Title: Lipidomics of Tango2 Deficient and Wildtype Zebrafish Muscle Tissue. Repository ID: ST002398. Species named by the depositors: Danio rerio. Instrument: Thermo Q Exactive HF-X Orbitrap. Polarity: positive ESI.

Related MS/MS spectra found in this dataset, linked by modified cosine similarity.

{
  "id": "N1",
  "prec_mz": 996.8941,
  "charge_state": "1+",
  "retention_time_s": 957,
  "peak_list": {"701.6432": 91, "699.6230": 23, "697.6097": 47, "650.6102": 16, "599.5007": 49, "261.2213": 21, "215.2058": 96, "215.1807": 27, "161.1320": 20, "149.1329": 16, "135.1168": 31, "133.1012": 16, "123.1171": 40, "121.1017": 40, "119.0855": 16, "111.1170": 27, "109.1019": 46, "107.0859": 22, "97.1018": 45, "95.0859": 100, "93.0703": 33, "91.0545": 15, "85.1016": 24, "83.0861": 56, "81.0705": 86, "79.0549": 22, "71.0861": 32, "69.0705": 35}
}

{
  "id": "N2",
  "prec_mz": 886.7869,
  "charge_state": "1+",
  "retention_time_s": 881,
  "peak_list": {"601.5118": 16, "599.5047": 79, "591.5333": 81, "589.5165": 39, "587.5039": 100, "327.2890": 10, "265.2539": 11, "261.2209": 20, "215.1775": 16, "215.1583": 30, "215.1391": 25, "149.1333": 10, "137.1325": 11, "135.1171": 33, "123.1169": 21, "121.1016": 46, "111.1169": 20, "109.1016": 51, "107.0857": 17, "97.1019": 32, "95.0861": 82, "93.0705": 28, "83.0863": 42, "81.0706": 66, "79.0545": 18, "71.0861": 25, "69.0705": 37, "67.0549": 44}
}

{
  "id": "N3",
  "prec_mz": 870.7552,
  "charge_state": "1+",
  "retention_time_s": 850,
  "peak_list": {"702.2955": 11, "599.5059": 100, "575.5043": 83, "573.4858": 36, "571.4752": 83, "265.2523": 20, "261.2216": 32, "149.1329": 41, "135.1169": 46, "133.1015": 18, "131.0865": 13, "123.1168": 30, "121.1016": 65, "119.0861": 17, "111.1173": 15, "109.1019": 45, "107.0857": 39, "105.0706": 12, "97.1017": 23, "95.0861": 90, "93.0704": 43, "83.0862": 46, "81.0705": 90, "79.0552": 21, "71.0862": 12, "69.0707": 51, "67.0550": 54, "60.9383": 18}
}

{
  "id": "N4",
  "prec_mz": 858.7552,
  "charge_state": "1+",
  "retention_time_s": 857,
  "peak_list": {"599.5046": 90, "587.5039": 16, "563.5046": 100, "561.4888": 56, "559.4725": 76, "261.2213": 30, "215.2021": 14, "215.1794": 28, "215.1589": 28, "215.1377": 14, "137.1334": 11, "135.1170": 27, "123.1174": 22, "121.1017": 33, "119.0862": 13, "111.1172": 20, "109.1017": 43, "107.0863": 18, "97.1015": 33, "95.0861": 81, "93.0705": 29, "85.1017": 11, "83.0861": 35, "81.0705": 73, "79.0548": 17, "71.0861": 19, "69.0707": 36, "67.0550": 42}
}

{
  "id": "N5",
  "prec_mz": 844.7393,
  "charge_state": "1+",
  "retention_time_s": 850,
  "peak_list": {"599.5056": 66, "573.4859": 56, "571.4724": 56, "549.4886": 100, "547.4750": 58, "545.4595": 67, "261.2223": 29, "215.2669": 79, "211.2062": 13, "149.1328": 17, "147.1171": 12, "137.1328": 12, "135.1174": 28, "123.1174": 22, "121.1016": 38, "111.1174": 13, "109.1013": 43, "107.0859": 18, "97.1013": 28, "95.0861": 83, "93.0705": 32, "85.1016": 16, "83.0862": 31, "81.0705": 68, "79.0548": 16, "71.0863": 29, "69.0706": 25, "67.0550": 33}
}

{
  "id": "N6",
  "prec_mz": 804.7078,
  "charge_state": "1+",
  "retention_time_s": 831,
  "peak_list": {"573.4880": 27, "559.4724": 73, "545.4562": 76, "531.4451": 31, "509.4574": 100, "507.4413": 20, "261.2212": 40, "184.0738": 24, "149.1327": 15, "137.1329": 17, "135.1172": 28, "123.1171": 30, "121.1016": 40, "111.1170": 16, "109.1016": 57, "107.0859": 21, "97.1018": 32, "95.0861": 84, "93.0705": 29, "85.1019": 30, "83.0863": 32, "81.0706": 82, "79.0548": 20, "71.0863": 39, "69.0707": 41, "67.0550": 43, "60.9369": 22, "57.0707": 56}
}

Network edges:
N2 vs N4: delta m/z 28.0316, +C2H4
N3 vs N4: delta m/z 12.0000, +C
N4 vs N6: delta m/z 54.0474, +C4H6
N4 vs N5: delta m/z 14.0159, +CH2
N1 vs N4: delta m/z 138.1389, +C10H18

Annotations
N4: [M+NH4]+ of TG 51:4, C54H96O6 (rule-based lipid annotation).
N2: [M+NH4]+ of TG 53:4, C56H100O6 (rule-based lipid annotation).
N3: Level 3: TG 52:5 | C55H96O6 | [M+NH4]+.
N6: triacylglycerol; TG 47:3; C50H90O6; [M+NH4]+. Sum composition; the individual chains are not resolved.
N5: triacylglycerol; TG 50:4; C53H94O6; [M+NH4]+. Only the total of carbons and double bonds is known.
N1: Tentative composition C64H118NO6+.
